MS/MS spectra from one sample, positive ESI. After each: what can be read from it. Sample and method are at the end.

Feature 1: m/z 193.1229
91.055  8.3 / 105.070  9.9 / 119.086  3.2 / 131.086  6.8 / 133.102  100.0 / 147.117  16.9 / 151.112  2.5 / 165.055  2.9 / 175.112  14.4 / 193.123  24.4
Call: Ion formula C12H17O2+; adduct and structure open. Confidence 1.00. Retention 147 s.
Annotated peaks: 193.123 precursor; 175.112 C12H15O+ (H2O lost); 147.117 C11H15+ (CH2O2 lost); 133.102 C10H13+ (C2H4O2 lost); 131.086 C10H11+ (C2H6O2 lost); 105.070 C8H9+ (C4H8O2 lost); 91.055 C7H7+

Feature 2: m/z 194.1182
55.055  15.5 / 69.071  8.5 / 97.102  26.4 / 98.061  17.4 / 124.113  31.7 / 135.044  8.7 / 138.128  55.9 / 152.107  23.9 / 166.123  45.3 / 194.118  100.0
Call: Ion formula C11H16NO2+; adduct and structure open. Confidence 0.92. Retention 166 s.
Annotated peaks: 194.118 precursor; 166.123 C10H16NO+ (CO lost); 152.107 C9H14NO+ (C2H2O lost); 138.128 C9H16N+ (C2O2 lost); 135.044 C8H7O2+ (C3H9N lost); 124.113 C8H14N+ (C3H2O2 lost); 98.061 C5H8NO+ (C6H8O lost); 97.102 C7H13+ (C4H3NO2 lost); 69.071 C5H9+; 55.055 C4H7+

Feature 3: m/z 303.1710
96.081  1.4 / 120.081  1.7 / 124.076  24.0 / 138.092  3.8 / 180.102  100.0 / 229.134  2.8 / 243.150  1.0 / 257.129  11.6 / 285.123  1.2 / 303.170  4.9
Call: Tentative composition C17H23N2O3+. Confidence 0.53. Retention 190 s.
Annotated peaks: 303.170 precursor; 257.129 C15H17N2O2+ (C2H6O lost); 180.102 C10H14NO2+; 124.076 C7H10NO+

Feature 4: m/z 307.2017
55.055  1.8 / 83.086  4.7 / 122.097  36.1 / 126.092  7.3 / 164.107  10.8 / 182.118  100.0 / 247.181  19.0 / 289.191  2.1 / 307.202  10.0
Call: Tentative composition C17H27N2O3+. Confidence 0.51. Retention 217 s.
Annotated peaks: 307.202 precursor; 247.181 C15H23N2O+ (C2H4O2 lost); 182.118 C10H16NO2+; 164.107 C10H14NO+; 126.092 C7H12NO+; 122.097 C8H12N+; 83.086 C6H11+

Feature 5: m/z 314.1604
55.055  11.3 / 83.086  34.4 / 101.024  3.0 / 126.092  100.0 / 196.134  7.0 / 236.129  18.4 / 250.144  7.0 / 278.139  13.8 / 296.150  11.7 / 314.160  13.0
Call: Ion formula C15H24NO6+; adduct and structure open. Likely class: Carboxylic acids and derivatives. Confidence 0.97. Retention 180 s.
Annotated peaks: 314.160 precursor; 296.150 C15H22NO5+ (H2O lost); 278.139 C15H20NO4+ (2 H2O lost); 250.144 C14H20NO3+ (CH2O2 + H2O lost); 236.129 C13H18NO3+ (C2H6O3 lost); 196.134 C11H18NO2+; 126.092 C7H12NO+; 83.086 C6H11+; 55.055 C4H7+

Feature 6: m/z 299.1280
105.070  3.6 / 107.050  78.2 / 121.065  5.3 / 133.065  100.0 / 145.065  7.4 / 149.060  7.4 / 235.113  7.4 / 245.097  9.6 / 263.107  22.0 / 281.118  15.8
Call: Level 2: Enterolactone | C18H18O4 | [M+H]+ | O=C1OCC(Cc2cccc(O)c2)C1Cc1cccc(O)c1. Compound class: Lignans, neolignans and related compounds > Furanoid lignans. Retention 224 s.
Annotated peaks: 281.118 C18H17O3+ (H2O lost); 263.107 C18H15O2+ (2 H2O lost); 245.097 C18H13O+ (3 H2O lost); 235.113 C17H15O+ (CH2O2 + H2O lost); 149.060 C9H9O2+; 145.065 C10H9O+; 133.065 C9H9O+; 121.065 C8H9O+; 107.050 C7H7O+ from *Cc1cccc(O)c1; 105.070 C8H9+

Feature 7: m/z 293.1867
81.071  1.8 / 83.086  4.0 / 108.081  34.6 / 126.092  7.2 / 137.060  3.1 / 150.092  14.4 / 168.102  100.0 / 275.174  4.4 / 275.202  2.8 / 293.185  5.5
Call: Ion formula C16H25N2O3+; adduct and structure open. Confidence 0.98. Retention 210 s.
Annotated peaks: 293.185 precursor; 168.102 C9H14NO2+; 150.092 C9H12NO+; 126.092 C7H12NO+; 108.081 C7H10N+

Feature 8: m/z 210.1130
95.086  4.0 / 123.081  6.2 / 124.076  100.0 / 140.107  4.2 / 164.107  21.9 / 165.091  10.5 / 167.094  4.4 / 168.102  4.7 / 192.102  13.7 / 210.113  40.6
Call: C11H16NO3+; most likely C11H15NO3 as [M+H]+. No structure assigned. Confidence 0.79. Retention 168 s.
Annotated peaks: 210.113 precursor; 192.102 C11H14NO2+ (H2O lost); 168.102 C9H14NO2+ (C2H2O lost); 165.091 C10H13O2+ (CH3NO lost); 164.107 C10H14NO+ (CH2O2 lost); 140.107 C8H14NO+ (C3H2O2 lost); 124.076 C7H10NO+ (C4H6O2 lost); 123.081 C8H11O+ (C3H5NO2 lost); 95.086 C7H11+

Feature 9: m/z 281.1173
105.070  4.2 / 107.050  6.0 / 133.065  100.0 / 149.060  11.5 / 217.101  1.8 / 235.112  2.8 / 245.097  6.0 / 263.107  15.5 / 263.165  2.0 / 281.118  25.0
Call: Ion formula C18H17O3+; adduct and structure open. Likely class: Furanoid lignans. Confidence 0.98. Possibly an in-source product of scan 6. Retention 226 s.
Annotated peaks: 281.118 precursor; 263.107 C18H15O2+ (H2O lost); 245.097 C18H13O+ (2 H2O lost); 149.060 C9H9O2+; 133.065 C9H9O+; 107.050 C7H7O+; 105.070 C8H9+

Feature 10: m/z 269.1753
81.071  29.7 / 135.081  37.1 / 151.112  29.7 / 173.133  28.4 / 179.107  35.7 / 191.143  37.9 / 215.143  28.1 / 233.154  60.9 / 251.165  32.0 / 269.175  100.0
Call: C15H25O4+; most likely C15H24O4 as [M+H]+. No structure assigned. Confidence 0.89. Retention 133 s.
Annotated peaks: 269.175 precursor; 251.165 C15H23O3+ (H2O lost); 233.154 C15H21O2+ (2 H2O lost); 215.143 C15H19O+ (3 H2O lost); 191.143 C13H19O+ (C2H6O3 lost); 179.107 C11H15O2+ (C4H10O2 lost); 173.133 C13H17+ (C2H8O4 lost); 151.112 C10H15O+; 135.081 C9H11O+; 81.071 C6H9+
Structure candidates for C15H24O4 [M+H]+, most likely first: Deoxydihydro-artemisinin, CC1CCC2C(C)C(O)OC3OC4(C)CCC1C32O4 0.10; CC1CCC2C(C)COC3OC4(C)CCC1C32OO4 0.03; other 0.87

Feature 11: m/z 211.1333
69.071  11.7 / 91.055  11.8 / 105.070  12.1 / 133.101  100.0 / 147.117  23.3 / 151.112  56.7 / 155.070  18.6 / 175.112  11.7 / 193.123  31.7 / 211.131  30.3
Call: Putatively Jasmonic acid (C12H18O3, [M+H]+): CCC=CCC1C(=O)CCC1CC(=O)O. Belongs to Lipids and lipid-like molecules > Fatty Acyls. Retention 141 s.
Annotated peaks: 211.131 precursor; 193.123 C12H17O2+ (H2O lost); 175.112 C12H15O+ (2 H2O lost); 155.070 C8H11O3+ from *CC1C(=O)CCC1CC(=O)O; 151.112 C10H15O+ from *C1CCC(=O)C1CC=CCC; 147.117 C11H15+ (CH2O2 + H2O lost); 133.101 C10H13+ (C2H6O3 lost); 105.070 C8H9+; 91.055 C7H7+; 69.071 C5H9+ from *CC=CCC

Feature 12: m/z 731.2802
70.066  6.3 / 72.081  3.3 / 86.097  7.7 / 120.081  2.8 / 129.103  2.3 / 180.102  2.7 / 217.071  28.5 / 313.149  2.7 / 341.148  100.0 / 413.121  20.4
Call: Unknown. Retention 193 s.

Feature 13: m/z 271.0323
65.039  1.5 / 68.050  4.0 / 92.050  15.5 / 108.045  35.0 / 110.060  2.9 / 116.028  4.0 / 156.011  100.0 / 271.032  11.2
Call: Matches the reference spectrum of sulfamethizole. Formula C9H10N4O2S2, ion [M+H]+, structure Cc1nnc(NS(=O)(=O)c2ccc(N)cc2)s1. Retention 139 s.
Annotated peaks: 271.032 precursor; 156.011 C6H6NO2S+ from *S(=O)(=O)c1ccc(N)cc1; 116.028 C3H6N3S+; 110.060 C6H8NO+; 108.045 C6H6NO+; 92.050 C6H6N+ from *c1ccc(N)cc1

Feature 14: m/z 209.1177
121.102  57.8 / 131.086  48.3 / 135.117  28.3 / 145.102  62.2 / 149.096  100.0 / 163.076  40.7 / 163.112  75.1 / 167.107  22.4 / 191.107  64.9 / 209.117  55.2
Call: Ion formula C12H17O3+; adduct and structure open. Confidence 1.00. Retention 151 s.
Annotated peaks: 209.117 precursor; 191.107 C12H15O2+ (H2O lost); 167.107 C10H15O2+ (C2H2O lost); 163.112 C11H15O+ (CH2O2 lost); 163.076 C10H11O2+ (C2H6O lost); 149.096 C10H13O+ (C2H4O2 lost); 145.102 C11H13+ (CH2O2 + H2O lost); 135.117 C10H15+ (C2H2O3 lost); 131.086 C10H11+ (C2H6O3 lost); 121.102 C9H13+ (C3H4O3 lost)

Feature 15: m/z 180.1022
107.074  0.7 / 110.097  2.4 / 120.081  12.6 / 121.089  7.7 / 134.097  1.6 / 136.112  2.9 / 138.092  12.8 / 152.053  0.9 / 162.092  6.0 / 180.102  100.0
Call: Ion formula C10H14NO2+; adduct and structure open. Confidence 0.99. Retention 185 s.
Annotated peaks: 180.102 precursor; 162.092 C10H12NO+ (H2O lost); 138.092 C8H12NO+ (C2H2O lost); 136.112 C9H14N+ (CO2 lost); 134.097 C9H12N+ (CH2O2 lost); 121.089 C8H11N+•; 120.081 C8H10N+ (C2H4O2 lost); 110.097 C7H12N+ (C3H2O2 lost)

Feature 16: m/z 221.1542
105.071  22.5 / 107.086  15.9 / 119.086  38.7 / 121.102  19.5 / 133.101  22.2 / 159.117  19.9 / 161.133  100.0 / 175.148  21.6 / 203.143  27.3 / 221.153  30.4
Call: Ion formula C14H21O2+; adduct and structure open. Confidence 1.00. Retention 165 s.
Annotated peaks: 221.153 precursor; 203.143 C14H19O+ (H2O lost); 175.148 C13H19+ (CH2O2 lost); 161.133 C12H17+ (C2H4O2 lost); 159.117 C12H15+ (C2H6O2 lost); 133.101 C10H13+ (C4H8O2 lost); 121.102 C9H13+; 119.086 C9H11+; 107.086 C8H11+; 105.071 C8H9+

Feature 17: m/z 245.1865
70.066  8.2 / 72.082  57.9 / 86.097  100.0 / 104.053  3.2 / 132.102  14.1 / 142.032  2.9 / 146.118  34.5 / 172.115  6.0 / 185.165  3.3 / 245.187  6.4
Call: C12H25N2O3+; most likely C12H24N2O3 as [M+H]+. No structure assigned. Confidence 0.98. Retention 151 s.
Annotated peaks: 245.187 precursor; 146.118 C7H16NO2+ (C5H9NO lost); 132.102 C6H14NO2+; 86.097 C5H12N+; 72.082 C4H10N+; 70.066 C4H8N+

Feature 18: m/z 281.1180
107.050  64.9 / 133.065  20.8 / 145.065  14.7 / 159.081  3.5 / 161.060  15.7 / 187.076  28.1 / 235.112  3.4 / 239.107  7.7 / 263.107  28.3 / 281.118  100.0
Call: Ion formula C18H17O3+; adduct and structure open. Confidence 1.00. Retention 178 s.
Annotated peaks: 281.118 precursor; 263.107 C18H15O2+ (H2O lost); 239.107 C16H15O2+ (C2H2O lost); 235.112 C17H15O+ (CH2O2 lost); 187.076 C12H11O2+ (C6H6O lost); 161.060 C10H9O2+; 159.081 C11H11O+; 145.065 C10H9O+; 133.065 C9H9O+; 107.050 C7H7O+

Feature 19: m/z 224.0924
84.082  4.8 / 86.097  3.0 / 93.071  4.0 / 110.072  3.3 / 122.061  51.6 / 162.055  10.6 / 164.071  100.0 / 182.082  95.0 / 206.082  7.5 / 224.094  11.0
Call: C11H14NO4+; most likely C11H13NO4 as [M+H]+. No structure assigned. Likely class: Phenylpropanoic acids. Confidence 0.97. Retention 129 s.
Annotated peaks: 224.094 precursor; 206.082 C11H12NO3+ (H2O lost); 182.082 C9H12NO3+ (C2H2O lost); 164.071 C9H10NO2+ (C2H4O2 lost); 162.055 C9H8NO2+ (C2H6O2 lost); 122.061 C7H8NO+; 84.082 C5H10N+
Structure candidates for C11H13NO4 [M+H]+, most likely first: 3-(3-acetamido-4-hydroxyphenyl)propanoic acid, CC(=O)Nc1cc(CCC(=O)O)ccc1O 0.26; other 0.74

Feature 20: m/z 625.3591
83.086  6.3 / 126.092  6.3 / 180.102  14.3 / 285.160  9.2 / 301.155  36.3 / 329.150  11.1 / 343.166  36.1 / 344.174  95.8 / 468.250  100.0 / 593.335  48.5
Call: C34H49N4O7+; most likely C34H48N4O7 as [M+H]+. No structure assigned. Likely class: Tetrapyrroles and derivatives. Confidence 0.97. Retention 202 s.
Annotated peaks: 593.335 C33H45N4O6+ (CH4O lost); 468.250 C26H34N3O5+; 344.174 C19H24N2O4+•; 343.166 C19H23N2O4+; 329.150 C18H21N2O4+; 301.155 C17H21N2O3+; 285.160 C17H21N2O2+; 180.102 C10H14NO2+; 126.092 C7H12NO+; 83.086 C6H11+

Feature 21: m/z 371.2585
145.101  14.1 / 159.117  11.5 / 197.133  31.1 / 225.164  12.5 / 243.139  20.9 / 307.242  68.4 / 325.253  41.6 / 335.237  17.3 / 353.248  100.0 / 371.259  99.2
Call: Ion formula C24H35O3+; adduct and structure open. Likely class: Steroids and steroid derivatives. Confidence 1.00. Retention 217 s.
Annotated peaks: 371.259 precursor; 353.248 C24H33O2+ (H2O lost); 335.237 C24H31O+ (2 H2O lost); 325.253 C23H33O+ (CH2O2 lost); 307.242 C23H31+ (CH2O2 + H2O lost); 243.139 C16H19O2+; 225.164 C17H21+; 197.133 C15H17+; 159.117 C12H15+; 145.101 C11H13+

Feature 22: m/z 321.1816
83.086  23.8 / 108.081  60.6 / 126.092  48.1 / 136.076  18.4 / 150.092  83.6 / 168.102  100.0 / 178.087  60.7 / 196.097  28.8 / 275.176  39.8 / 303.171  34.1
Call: C17H25N2O4+; most likely C17H24N2O4 as [M+H]+. No structure assigned. Confidence 0.92. Retention 198 s.
Annotated peaks: 303.171 C17H23N2O3+ (H2O lost); 275.176 C16H23N2O2+ (CH2O2 lost); 196.097 C10H14NO3+; 178.087 C10H12NO2+; 168.102 C9H14NO2+; 150.092 C9H12NO+; 136.076 C8H10NO+; 126.092 C7H12NO+; 108.081 C7H10N+; 83.086 C6H11+

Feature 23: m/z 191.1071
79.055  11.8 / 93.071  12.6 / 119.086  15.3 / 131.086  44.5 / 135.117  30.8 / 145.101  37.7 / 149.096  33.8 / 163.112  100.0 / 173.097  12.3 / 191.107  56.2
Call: Ion formula C12H15O2+; adduct and structure open. Possibly formed in the source. Confidence 1.00. Retention 150 s.
Annotated peaks: 191.107 precursor; 173.097 C12H13O+ (H2O lost); 163.112 C11H15O+ (CO lost); 149.096 C10H13O+ (C2H2O lost); 145.101 C11H13+ (CH2O2 lost); 135.117 C10H15+ (C2O2 lost); 131.086 C10H11+ (C2H4O2 lost); 119.086 C9H11+ (C3H4O2 lost); 93.071 C7H9+ (C5H6O2 lost); 79.055 C6H7+

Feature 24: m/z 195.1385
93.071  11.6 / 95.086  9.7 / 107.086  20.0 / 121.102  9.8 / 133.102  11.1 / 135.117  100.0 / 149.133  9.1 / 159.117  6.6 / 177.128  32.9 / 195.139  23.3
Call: Ion formula C12H19O2+; adduct and structure open. Likely class: Lactones. Confidence 1.00. Retention 163 s.
Annotated peaks: 195.139 precursor; 177.128 C12H17O+ (H2O lost); 159.117 C12H15+ (2 H2O lost); 149.133 C11H17+ (CH2O2 lost); 135.117 C10H15+ (C2H4O2 lost); 133.102 C10H13+ (C2H6O2 lost); 121.102 C9H13+ (C3H6O2 lost); 107.086 C8H11+ (C4H8O2 lost); 95.086 C7H11+; 93.071 C7H9+

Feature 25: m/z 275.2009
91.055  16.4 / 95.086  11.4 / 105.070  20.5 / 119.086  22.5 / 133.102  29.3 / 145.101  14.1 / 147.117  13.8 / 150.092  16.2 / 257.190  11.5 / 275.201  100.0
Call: Ion formula C18H27O2+; adduct and structure open. Possibly formed in the source. Confidence 1.00. Retention 221 s.
Annotated peaks: 275.201 precursor; 257.190 C18H25O+ (H2O lost); 147.117 C11H15+; 145.101 C11H13+; 133.102 C10H13+; 119.086 C9H11+; 105.070 C8H9+; 95.086 C7H11+; 91.055 C7H7+

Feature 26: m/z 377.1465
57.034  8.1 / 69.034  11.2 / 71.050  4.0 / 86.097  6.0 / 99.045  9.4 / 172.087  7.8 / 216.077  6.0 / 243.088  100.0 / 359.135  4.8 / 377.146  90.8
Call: C17H20N4O6, seen as [M+H]+. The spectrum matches Riboflavin, Cc1cc2nc3c(=O)[nH]c(=O)nc-3n(CC(O)C(O)C(O)CO)c2cc1C (MSI level 2). Belongs to Organoheterocyclic compounds / Pteridines and derivatives. Retention 140 s.
Annotated peaks: 377.146 precursor; 216.077 C11H10N3O2+; 172.087 C10H10N3+; 99.045 C5H7O2+; 71.050 C4H7O+; 69.034 C4H5O+; 57.034 C3H5O+

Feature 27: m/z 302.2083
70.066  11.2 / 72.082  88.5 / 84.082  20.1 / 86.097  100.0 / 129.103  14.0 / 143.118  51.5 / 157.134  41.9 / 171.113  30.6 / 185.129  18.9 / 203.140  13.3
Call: C14H28N3O4+; most likely C14H27N3O4 as [M+H]+. No structure assigned. Confidence 0.96. Retention 130 s.
Annotated peaks: 203.140 C9H19N2O3+ (C5H9NO lost); 185.129 C9H17N2O2+; 171.113 C8H15N2O2+; 157.134 C8H17N2O+; 143.118 C7H15N2O+; 129.103 C6H13N2O+; 86.097 C5H12N+; 84.082 C5H10N+; 72.082 C4H10N+; 70.066 C4H8N+
Structure candidates for C14H27N3O4 [M+H]+, most likely first: Ala-Val-Ile, CCC(C)C(NC(=O)C(NC(=O)C(C)N)C(C)C)C(=O)O 0.17; Ala-Val-Leu, CC(C)CC(NC(=O)C(NC(=O)C(C)N)C(C)C)C(=O)O 0.12; other 0.71

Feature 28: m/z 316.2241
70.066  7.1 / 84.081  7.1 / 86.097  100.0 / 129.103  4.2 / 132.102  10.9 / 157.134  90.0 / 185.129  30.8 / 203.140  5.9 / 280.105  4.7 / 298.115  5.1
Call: C15H30N3O4+; most likely C15H29N3O4 as [M+H]+. No structure assigned. Confidence 0.97. Retention 148 s.
Annotated peaks: 203.140 C9H19N2O3+; 185.129 C9H17N2O2+; 157.134 C8H17N2O+; 132.102 C6H14NO2+; 129.103 C6H13N2O+; 86.097 C5H12N+; 84.081 C5H10N+; 70.066 C4H8N+
Structure candidates for C15H29N3O4 [M+H]+, most likely first: Ala-Ile-Ile, CCC(C)C(NC(=O)C(NC(=O)C(C)N)C(C)CC)C(=O)O 0.08; Ala-Ile-Leu, CCC(C)C(NC(=O)C(C)N)C(=O)NC(CC(C)C)C(=O)O 0.06; Ala-Leu-Ile, CCC(C)C(NC(=O)C(CC(C)C)NC(=O)C(C)N)C(=O)O 0.05; Ala-Leu-Leu, CC(C)CC(NC(=O)C(CC(C)C)NC(=O)C(C)N)C(=O)O 0.03; other 0.78

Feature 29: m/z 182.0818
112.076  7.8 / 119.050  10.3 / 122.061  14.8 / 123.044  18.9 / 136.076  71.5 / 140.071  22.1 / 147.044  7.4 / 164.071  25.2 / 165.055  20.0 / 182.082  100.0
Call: Ion formula C9H12NO3+; adduct and structure open. Possibly formed in the source. Confidence 1.00. Retention 127 s.
Annotated peaks: 182.082 precursor; 165.055 C9H9O3+ (NH3 lost); 164.071 C9H10NO2+ (H2O lost); 147.044 C9H7O2+ (H2O + NH3 lost); 140.071 C7H10NO2+ (C2H2O lost); 136.076 C8H10NO+ (CH2O2 lost); 123.044 C7H7O2+ (C2H5NO lost); 122.061 C7H8NO+ (C2H4O2 lost); 119.050 C8H7O+ (CH5NO2 lost); 112.076 C6H10NO+ (C3H2O2 lost)

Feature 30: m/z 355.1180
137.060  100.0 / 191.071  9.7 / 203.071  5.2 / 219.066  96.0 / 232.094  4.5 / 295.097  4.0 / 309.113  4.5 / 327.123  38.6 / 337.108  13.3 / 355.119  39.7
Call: Ion formula C20H19O6+; adduct and structure open. Confidence 0.99. Retention 189 s.
Annotated peaks: 355.119 precursor; 337.108 C20H17O5+ (H2O lost); 327.123 C19H19O5+ (CO lost); 309.113 C19H17O4+ (CH2O2 lost); 295.097 C18H15O4+ (C2H4O2 lost); 219.066 C12H11O4+; 203.071 C12H11O3+; 191.071 C11H11O3+; 137.060 C8H9O2+

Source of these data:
Source: Homo sapiens
Acquired on: Q Exactive
Sample: material: feces; method: C18 reverse phase, ESI positive, Q Exactive; extract: methanol-water (1:1); treatment: anti-inflammatory diet; time: visit T2; clinical group: rheumatoid arthritis
Data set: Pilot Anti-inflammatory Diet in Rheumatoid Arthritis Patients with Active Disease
